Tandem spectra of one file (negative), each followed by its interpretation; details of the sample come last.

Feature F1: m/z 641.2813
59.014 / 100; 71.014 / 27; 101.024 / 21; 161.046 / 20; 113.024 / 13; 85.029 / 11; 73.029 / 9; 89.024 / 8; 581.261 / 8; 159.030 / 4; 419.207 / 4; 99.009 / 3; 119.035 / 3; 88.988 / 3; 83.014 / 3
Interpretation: Ion formula C31H45O14-; adduct and structure open. Estimated probability 0.91. CE 27.5.
Peak formulas, by exact mass: 59.014 C2H3O2-; 71.014 C3H3O2-; 73.029 C3H5O2-; 85.029 C4H5O2-; 89.024 C3H5O3-; 101.024 C4H5O3-; 113.024 C5H5O3-; 159.030 C6H7O5-; 161.046 C6H9O5-; 419.207 C23H31O7-; 581.261 C29H41O12- loss of C2H4O2

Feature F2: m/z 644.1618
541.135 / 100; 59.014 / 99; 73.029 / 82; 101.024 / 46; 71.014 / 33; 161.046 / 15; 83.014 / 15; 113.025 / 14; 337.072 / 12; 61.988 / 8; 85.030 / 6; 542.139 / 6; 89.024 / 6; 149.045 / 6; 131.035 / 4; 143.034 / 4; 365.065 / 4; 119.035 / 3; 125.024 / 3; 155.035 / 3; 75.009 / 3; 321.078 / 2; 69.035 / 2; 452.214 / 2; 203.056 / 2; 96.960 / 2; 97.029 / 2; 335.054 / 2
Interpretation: Level 4: C30H31NO15 | [M-H]-. CE 27.5.
Peak formulas, by exact mass: 59.014 C2H3O2-; 71.014 C3H3O2-; 73.029 C3H5O2-; 83.014 C4H3O2-; 85.030 C4H5O2-; 89.024 C3H5O3-; 101.024 C4H5O3-; 113.025 C5H5O3-; 131.035 C5H7O4-; 149.045 C5H9O5-; 161.046 C6H9O5-; 337.072 C19H13O6-; 541.135 C27H25O12-

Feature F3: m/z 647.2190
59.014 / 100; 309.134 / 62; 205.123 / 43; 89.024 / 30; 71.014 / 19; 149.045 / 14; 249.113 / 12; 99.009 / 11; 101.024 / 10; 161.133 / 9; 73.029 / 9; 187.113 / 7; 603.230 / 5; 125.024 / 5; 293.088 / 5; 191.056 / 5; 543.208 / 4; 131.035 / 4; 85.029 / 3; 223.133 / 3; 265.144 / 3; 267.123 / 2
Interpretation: Ion formula C28H39O17-; adduct and structure open. Estimated probability 0.98. CE 27.5.
Peak formulas, by exact mass: 59.014 C2H3O2-; 71.014 C3H3O2-; 73.029 C3H5O2-; 89.024 C3H5O3-; 99.009 C4H3O3-; 101.024 C4H5O3-; 125.024 C6H5O3-; 149.045 C5H9O5-; 161.133 C12H17-; 187.113 C13H15O-; 191.056 C7H11O6-; 205.123 C13H17O2-; 249.113 C14H17O4-; 293.088 C11H17O9-; 309.134 C16H21O6-; 603.230 C27H39O15- loss of CO2

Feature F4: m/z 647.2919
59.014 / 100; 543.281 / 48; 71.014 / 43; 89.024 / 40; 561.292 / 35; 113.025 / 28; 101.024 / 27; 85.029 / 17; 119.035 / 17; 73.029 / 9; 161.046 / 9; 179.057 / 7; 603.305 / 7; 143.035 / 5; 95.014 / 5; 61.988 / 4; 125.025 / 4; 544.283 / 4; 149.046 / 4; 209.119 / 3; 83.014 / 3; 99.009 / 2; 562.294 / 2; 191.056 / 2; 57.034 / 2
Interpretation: Ion formula C30H47O15-; adduct and structure open. Estimated probability 0.95. CE 27.5.
Peak formulas, by exact mass: 59.014 C2H3O2-; 71.014 C3H3O2-; 73.029 C3H5O2-; 85.029 C4H5O2-; 89.024 C3H5O3-; 95.014 C5H3O2-; 101.024 C4H5O3-; 113.025 C5H5O3-; 119.035 C4H7O4-; 125.025 C6H5O3-; 143.035 C6H7O4-; 161.046 C6H9O5-; 179.057 C6H11O6-; 543.281 C27H43O11-; 561.292 C27H45O12- loss of C3H2O3

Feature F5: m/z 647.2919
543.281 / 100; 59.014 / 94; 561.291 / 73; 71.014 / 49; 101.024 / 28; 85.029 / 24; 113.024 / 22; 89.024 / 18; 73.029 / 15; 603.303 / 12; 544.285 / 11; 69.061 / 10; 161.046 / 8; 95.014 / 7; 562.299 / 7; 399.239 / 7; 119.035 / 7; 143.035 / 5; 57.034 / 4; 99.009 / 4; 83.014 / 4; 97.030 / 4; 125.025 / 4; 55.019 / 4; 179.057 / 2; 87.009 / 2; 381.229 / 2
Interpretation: Ion formula C30H47O15-; adduct and structure open. Estimated probability 0.95. CE 27.5.
Peak formulas, by exact mass: 57.034 C3H5O-; 59.014 C2H3O2-; 71.014 C3H3O2-; 73.029 C3H5O2-; 83.014 C4H3O2-; 85.029 C4H5O2-; 89.024 C3H5O3-; 95.014 C5H3O2-; 97.030 C5H5O2-; 99.009 C4H3O3-; 101.024 C4H5O3-; 113.024 C5H5O3-; 119.035 C4H7O4-; 143.035 C6H7O4-; 161.046 C6H9O5-; 399.239 C21H35O7-; 543.281 C27H43O11-; 561.291 C27H45O12- loss of C3H2O3; 603.303 C29H47O13- loss of CO2

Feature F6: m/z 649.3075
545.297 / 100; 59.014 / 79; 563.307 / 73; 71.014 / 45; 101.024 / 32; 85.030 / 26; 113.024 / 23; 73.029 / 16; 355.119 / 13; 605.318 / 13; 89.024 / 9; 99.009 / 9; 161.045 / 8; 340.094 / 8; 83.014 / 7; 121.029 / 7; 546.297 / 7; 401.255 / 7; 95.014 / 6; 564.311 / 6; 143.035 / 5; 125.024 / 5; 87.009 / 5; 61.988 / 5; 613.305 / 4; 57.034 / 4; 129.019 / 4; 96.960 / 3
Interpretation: Ion formula C30H49O15-; adduct and structure open. Likely class: Prenol lipids. Estimated probability 0.95. CE 27.5.
Peak formulas, by exact mass: 57.034 C3H5O-; 59.014 C2H3O2-; 71.014 C3H3O2-; 73.029 C3H5O2-; 83.014 C4H3O2-; 85.030 C4H5O2-; 87.009 C3H3O3-; 89.024 C3H5O3-; 95.014 C5H3O2-; 99.009 C4H3O3-; 101.024 C4H5O3-; 113.024 C5H5O3-; 121.029 C7H5O2-; 125.024 C6H5O3-; 143.035 C6H7O4-; 161.045 C6H9O5-; 355.119 C20H19O6-; 401.255 C21H37O7-; 545.297 C27H45O11-; 563.307 C27H47O12- loss of C3H2O3; 605.318 C29H49O13- loss of CO2

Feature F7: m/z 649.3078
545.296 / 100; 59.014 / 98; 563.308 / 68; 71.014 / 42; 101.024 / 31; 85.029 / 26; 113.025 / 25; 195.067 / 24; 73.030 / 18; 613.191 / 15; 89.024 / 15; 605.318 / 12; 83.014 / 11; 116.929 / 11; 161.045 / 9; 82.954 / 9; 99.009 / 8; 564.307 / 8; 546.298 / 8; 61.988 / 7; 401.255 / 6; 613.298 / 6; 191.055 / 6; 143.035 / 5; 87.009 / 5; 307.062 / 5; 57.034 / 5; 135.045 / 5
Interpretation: Ion formula C30H49O15-; adduct and structure open. Likely class: Prenol lipids. Estimated probability 0.95. CE 27.5.
Peak formulas, by exact mass: 57.034 C3H5O-; 59.014 C2H3O2-; 71.014 C3H3O2-; 73.030 C3H5O2-; 83.014 C4H3O2-; 85.029 C4H5O2-; 87.009 C3H3O3-; 89.024 C3H5O3-; 99.009 C4H3O3-; 101.024 C4H5O3-; 113.025 C5H5O3-; 135.045 C8H7O2-; 143.035 C6H7O4-; 161.045 C6H9O5-; 191.055 C7H11O6-; 195.067 C10H11O4-; 307.062 C18H11O5-; 401.255 C21H37O7-; 545.296 C27H45O11-; 563.308 C27H47O12- loss of C3H2O3; 605.318 C29H49O13- loss of CO2

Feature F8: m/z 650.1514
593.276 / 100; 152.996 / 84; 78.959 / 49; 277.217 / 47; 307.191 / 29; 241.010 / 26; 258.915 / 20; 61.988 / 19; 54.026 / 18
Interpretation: Not annotated. CE 27.5.

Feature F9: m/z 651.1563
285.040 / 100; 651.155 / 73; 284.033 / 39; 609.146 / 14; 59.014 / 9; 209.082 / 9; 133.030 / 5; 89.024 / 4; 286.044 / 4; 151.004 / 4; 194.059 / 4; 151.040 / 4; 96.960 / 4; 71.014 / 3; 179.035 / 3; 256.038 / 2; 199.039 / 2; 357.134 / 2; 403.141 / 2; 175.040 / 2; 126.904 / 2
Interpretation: Likely formula C29H32O17 ([M-H]-, ion C29H31O17-). Likely class: Flavonoids. Estimated probability 0.96. CE 27.5.
Peak formulas, by exact mass: 59.014 C2H3O2-; 89.024 C3H5O3-; 133.030 C8H5O2-; 151.040 C8H7O3-; 209.082 C11H13O4-; 284.033 C15H8O6-•; 285.040 C15H9O6-; 609.146 C27H29O16- loss of C2H2O; 651.155 C29H31O17- precursor

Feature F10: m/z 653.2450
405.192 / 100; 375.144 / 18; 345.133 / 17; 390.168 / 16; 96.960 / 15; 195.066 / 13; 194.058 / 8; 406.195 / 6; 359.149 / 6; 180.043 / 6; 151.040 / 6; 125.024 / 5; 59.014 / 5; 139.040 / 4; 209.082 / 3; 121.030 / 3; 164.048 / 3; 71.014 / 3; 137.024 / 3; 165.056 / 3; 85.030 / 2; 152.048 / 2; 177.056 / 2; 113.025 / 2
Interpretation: Likely formula C31H42O15 ([M-H]-, ion C31H41O15-). Estimated probability 0.92. CE 27.5.
Peak formulas, by exact mass: 59.014 C2H3O2-; 125.024 C6H5O3-; 151.040 C8H7O3-; 195.066 C10H11O4-; 390.168 C21H26O7-•; 405.192 C22H29O7-

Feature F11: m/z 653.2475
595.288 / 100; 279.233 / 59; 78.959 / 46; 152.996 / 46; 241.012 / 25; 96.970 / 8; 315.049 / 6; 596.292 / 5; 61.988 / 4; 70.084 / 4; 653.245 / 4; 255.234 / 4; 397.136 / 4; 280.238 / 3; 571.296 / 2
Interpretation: No confident match or formula. CE 27.5.

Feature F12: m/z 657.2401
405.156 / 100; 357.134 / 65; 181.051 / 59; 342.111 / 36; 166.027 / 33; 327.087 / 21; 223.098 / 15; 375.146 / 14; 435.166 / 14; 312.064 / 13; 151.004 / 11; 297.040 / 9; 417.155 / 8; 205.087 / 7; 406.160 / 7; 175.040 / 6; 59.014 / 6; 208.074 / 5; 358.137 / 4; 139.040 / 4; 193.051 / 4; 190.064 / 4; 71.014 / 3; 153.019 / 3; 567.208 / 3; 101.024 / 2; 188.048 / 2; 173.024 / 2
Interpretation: Likely formula C28H38O14 ([M+CH3COO]-, ion C30H41O16-). Likely class: Lignan glycosides. Estimated probability 0.80. CE 27.5.
Peak formulas, by exact mass: 59.014 C2H3O2-; 139.040 C7H7O3-; 166.027 C8H6O4-•; 175.040 C10H7O3-; 181.051 C9H9O4-; 193.051 C10H9O4-; 205.087 C12H13O3-; 223.098 C12H15O4-; 297.040 C16H9O6-; 312.064 C17H12O6-•; 327.087 C18H15O6-; 342.111 C19H18O6-•; 357.134 C20H21O6-; 375.146 C20H23O7-; 405.156 C21H25O8-; 417.155 C22H25O8-; 435.166 C22H27O9-
Candidates for C28H38O14 [M+CH3COO]-, with the chance of each: COc1cc(C2OC(c3cc(OC)c(OC4OC(CO)C(O)C(O)C4O)c(OC)c3)C(CO)C2CO)cc(OC)c1O: 0.08; COc1cc(C2OCC(C(O)c3cc(OC)c(OC4OC(CO)C(O)C(O)C4O)c(OC)c3)C2CO)cc(OC)c1O (in silico): 0.08; something else: 0.84

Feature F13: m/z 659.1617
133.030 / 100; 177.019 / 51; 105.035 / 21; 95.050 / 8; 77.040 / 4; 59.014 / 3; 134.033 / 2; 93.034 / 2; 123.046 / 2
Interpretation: Ion formula probably C31H31O16-. Estimated probability 0.77. CE 27.5.
Peak formulas, by exact mass: 95.050 C6H7O-; 105.035 C7H5O-; 133.030 C8H5O2-; 177.019 C9H5O4-

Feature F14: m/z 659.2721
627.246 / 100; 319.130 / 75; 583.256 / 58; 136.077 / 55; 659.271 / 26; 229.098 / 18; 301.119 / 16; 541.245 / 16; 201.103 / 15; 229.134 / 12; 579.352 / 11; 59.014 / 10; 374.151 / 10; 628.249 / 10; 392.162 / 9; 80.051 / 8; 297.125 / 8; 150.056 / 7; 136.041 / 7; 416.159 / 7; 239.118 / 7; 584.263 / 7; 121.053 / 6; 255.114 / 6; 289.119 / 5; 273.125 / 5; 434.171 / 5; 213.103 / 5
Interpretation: Likely formula C35H40N4O9 ([M-H]-, ion C35H39N4O9-). Likely class: Tetrapyrroles and derivatives. Estimated probability 0.99. CE 27.5.
Peak formulas, by exact mass: 59.014 C2H3O2-; 80.051 C5H6N-; 136.041 C7H6NO2-; 136.077 C8H10NO-; 150.056 C8H8NO2-; 201.103 C12H13N2O-; 213.103 C13H13N2O-; 229.098 C13H13N2O2-; 239.118 C15H15N2O-; 255.114 C15H15N2O2-; 273.125 C15H17N2O3-; 289.119 C15H17N2O4-; 297.125 C17H17N2O3-; 319.130 C16H19N2O5-; 374.151 C22H20N3O3-; 392.162 C22H22N3O4-; 583.256 C33H35N4O6- loss of C2H4O3; 627.246 C34H35N4O8- loss of CH4O; 659.271 C35H39N4O9- precursor
Candidates for C35H40N4O9 [M-H]-, with the chance of each: CCc1c(Cc2[nH]c3c(c2C)C(=O)C(C(=O)OC)C3c2[nH]c(C=C3NC(=O)C(C(O)CO)=C3C)c(C)c2CCC(=O)O)[nH]c(C=O)c1C (in silico): 0.07; COC(=O)C1C(=O)c2c([nH]c(Cc3[nH]c(C=O)c(C)c3CCO)c2C)C1c1[nH]c(CC2NC(=O)C(C3CO3)=C2C)c(C)c1CCC(=O)O (in silico): 0.03; something else: 0.90

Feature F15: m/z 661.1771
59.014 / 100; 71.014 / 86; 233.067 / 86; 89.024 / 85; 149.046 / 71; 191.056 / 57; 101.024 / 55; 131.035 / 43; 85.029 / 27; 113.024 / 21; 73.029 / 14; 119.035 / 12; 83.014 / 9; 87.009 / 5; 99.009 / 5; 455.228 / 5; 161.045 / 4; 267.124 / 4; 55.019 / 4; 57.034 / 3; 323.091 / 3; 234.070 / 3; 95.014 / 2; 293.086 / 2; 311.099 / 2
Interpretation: Ion formula probably C31H33O16-. Estimated probability 0.61. CE 27.5.
Peak formulas, by exact mass: 55.019 C3H3O-; 59.014 C2H3O2-; 71.014 C3H3O2-; 73.029 C3H5O2-; 83.014 C4H3O2-; 85.029 C4H5O2-; 87.009 C3H3O3-; 89.024 C3H5O3-; 99.009 C4H3O3-; 101.024 C4H5O3-; 113.024 C5H5O3-; 119.035 C4H7O4-; 131.035 C5H7O4-; 149.046 C5H9O5-; 161.045 C6H9O5-; 191.056 C7H11O6-; 233.067 C9H13O7-; 267.124 C14H19O5-

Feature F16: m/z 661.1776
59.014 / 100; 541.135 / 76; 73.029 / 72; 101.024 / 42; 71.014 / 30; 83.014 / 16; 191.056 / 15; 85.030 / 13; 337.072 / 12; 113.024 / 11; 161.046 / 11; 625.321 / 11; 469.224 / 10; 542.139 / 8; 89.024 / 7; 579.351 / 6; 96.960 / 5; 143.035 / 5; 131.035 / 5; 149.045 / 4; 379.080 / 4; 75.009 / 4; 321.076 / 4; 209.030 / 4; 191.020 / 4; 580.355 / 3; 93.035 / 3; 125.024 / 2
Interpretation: Ion formula probably C31H33O16-. Estimated probability 0.83. CE 27.5.
Peak formulas, by exact mass: 59.014 C2H3O2-; 71.014 C3H3O2-; 73.029 C3H5O2-; 83.014 C4H3O2-; 85.030 C4H5O2-; 89.024 C3H5O3-; 101.024 C4H5O3-; 113.024 C5H5O3-; 131.035 C5H7O4-; 143.035 C6H7O4-; 149.045 C5H9O5-; 161.046 C6H9O5-; 191.056 C7H11O6-; 337.072 C19H13O6-; 541.135 C27H25O12-

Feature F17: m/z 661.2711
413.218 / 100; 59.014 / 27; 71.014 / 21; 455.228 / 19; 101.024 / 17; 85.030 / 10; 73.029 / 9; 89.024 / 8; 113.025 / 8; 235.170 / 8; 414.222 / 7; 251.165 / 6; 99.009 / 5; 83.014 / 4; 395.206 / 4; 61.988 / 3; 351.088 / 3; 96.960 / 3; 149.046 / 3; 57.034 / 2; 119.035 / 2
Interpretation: Ion formula C30H45O16-; adduct and structure open. Estimated probability 0.99. CE 27.5.
Peak formulas, by exact mass: 59.014 C2H3O2-; 71.014 C3H3O2-; 73.029 C3H5O2-; 85.030 C4H5O2-; 89.024 C3H5O3-; 99.009 C4H3O3-; 101.024 C4H5O3-; 113.025 C5H5O3-; 235.170 C15H23O2-; 251.165 C15H23O3-; 413.218 C21H33O8-; 455.228 C23H35O9-

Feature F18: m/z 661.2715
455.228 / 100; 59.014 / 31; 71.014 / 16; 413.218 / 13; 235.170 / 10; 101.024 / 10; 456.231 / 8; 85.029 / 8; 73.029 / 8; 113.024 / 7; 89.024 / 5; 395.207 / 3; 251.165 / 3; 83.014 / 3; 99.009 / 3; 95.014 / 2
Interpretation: Likely formula C30H46O16 ([M-H]-, ion C30H45O16-). Estimated probability 0.92. CE 27.5.
Peak formulas, by exact mass: 59.014 C2H3O2-; 71.014 C3H3O2-; 73.029 C3H5O2-; 85.029 C4H5O2-; 89.024 C3H5O3-; 101.024 C4H5O3-; 113.024 C5H5O3-; 235.170 C15H23O2-; 413.218 C21H33O8-; 455.228 C23H35O9-

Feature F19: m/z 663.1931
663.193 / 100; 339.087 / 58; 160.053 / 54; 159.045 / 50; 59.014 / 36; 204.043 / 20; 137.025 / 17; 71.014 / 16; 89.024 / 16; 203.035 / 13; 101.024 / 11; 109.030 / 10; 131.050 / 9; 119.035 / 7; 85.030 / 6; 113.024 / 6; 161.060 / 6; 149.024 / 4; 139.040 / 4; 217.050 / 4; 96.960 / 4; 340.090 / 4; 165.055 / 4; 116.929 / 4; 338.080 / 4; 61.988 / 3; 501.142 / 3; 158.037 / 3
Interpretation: Likely formula C31H36O16 ([M-H]-, ion C31H35O16-). Estimated probability 1.00. CE 27.5.
Peak formulas, by exact mass: 59.014 C2H3O2-; 71.014 C3H3O2-; 85.030 C4H5O2-; 89.024 C3H5O3-; 101.024 C4H5O3-; 109.030 C6H5O2-; 113.024 C5H5O3-; 119.035 C4H7O4-; 131.050 C9H7O-; 137.025 C7H5O3-; 139.040 C7H7O3-; 149.024 C8H5O3-; 159.045 C10H7O2-; 160.053 C10H8O2-•; 161.060 C10H9O2-; 165.055 C9H9O3-; 203.035 C11H7O4-; 204.043 C11H8O4-•; 217.050 C12H9O4-; 339.087 C19H15O6-; 501.142 C25H25O11-; 663.193 C31H35O16- precursor

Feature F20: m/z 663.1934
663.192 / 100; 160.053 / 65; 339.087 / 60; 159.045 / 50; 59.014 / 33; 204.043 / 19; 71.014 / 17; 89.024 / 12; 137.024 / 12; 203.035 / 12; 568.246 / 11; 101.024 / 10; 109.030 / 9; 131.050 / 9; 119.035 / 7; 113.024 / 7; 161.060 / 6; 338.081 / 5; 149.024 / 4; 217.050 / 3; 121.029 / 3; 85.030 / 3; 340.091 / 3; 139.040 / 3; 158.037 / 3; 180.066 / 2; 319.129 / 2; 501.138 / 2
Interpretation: Likely formula C31H36O16 ([M-H]-, ion C31H35O16-). Estimated probability 1.00. CE 27.5.
Peak formulas, by exact mass: 59.014 C2H3O2-; 71.014 C3H3O2-; 85.030 C4H5O2-; 89.024 C3H5O3-; 101.024 C4H5O3-; 109.030 C6H5O2-; 113.024 C5H5O3-; 119.035 C4H7O4-; 121.029 C7H5O2-; 131.050 C9H7O-; 137.024 C7H5O3-; 139.040 C7H7O3-; 149.024 C8H5O3-; 159.045 C10H7O2-; 160.053 C10H8O2-•; 203.035 C11H7O4-; 204.043 C11H8O4-•; 217.050 C12H9O4-; 339.087 C19H15O6-; 663.192 C31H35O16- precursor

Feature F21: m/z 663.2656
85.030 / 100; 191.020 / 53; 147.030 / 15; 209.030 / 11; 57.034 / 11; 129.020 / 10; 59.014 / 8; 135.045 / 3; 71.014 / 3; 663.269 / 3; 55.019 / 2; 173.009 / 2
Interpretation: Ion formula probably C33H43O14-. Estimated probability 0.81. CE 27.5.
Peak formulas, by exact mass: 57.034 C3H5O-; 59.014 C2H3O2-; 85.030 C4H5O2-; 129.020 C5H5O4-; 147.030 C5H7O5-; 191.020 C6H7O7-; 209.030 C6H9O8-; 663.269 C33H43O14- precursor

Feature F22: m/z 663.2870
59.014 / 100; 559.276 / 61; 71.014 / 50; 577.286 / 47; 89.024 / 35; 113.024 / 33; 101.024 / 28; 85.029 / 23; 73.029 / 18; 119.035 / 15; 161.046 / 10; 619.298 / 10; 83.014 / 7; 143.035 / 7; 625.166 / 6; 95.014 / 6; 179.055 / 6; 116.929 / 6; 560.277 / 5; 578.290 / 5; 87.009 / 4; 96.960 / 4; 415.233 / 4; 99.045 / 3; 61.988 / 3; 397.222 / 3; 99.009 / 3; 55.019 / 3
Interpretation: Ion formula C30H47O16-; adduct and structure open. Estimated probability 1.00. CE 27.5.
Peak formulas, by exact mass: 59.014 C2H3O2-; 71.014 C3H3O2-; 73.029 C3H5O2-; 83.014 C4H3O2-; 85.029 C4H5O2-; 89.024 C3H5O3-; 95.014 C5H3O2-; 101.024 C4H5O3-; 113.024 C5H5O3-; 119.035 C4H7O4-; 143.035 C6H7O4-; 161.046 C6H9O5-; 179.055 C6H11O6-; 559.276 C27H43O12-; 577.286 C27H45O13- loss of C3H2O3; 619.298 C29H47O14- loss of CO2

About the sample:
Source given for the study: Rostellularia procumbens
Acquired on: Q Exactive
Study: Reference metabolome of Rostellularia procumbens, several tissues, redundant spectra removed
